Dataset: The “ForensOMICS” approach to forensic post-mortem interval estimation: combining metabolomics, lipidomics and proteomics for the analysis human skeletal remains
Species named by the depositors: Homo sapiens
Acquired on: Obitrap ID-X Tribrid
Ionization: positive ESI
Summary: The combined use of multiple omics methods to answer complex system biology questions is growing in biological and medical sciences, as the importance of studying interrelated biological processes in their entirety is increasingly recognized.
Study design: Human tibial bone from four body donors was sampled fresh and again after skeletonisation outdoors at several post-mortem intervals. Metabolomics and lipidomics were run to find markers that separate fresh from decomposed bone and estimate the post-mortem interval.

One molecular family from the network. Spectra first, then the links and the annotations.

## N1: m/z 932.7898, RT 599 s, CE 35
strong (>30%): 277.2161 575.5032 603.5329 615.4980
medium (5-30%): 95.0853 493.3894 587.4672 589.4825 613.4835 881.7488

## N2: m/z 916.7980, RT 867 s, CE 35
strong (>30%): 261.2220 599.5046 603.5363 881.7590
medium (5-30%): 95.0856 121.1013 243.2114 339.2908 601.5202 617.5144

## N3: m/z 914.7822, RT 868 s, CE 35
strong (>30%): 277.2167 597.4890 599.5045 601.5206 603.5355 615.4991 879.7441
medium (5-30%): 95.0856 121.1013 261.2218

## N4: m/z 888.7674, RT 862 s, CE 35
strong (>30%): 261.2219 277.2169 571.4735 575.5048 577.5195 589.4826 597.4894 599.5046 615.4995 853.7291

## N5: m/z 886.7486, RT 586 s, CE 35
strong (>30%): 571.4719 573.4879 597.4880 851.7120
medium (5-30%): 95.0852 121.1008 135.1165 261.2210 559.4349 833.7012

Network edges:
N2 = N3 +H2 (2.0157)
N3 = N5 +C2H4 (28.0336)
N3 = N4 +C2H2 (26.0148)
N1 = N2 +O (15.9918)

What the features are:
N3: Ion C57H104NO7+, likely [M+NH4]+ of C57H100O7; structure open.
N2: Tentative: TG 54:4;O (C57H102O7, [M+NH4]+).
N5: Ion C55H100NO7+, likely [M+NH4]+ of C55H96O7; structure open.
N4: Ion C55H102NO7+, likely [M+NH4]+ of C55H98O7; structure open. Class: Glycerolipids.
N1: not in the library; C57H102O8 as [M+NH4]+, related to N2 by +O. Suggests an extra oxygen (hydroxylated or oxidized form).
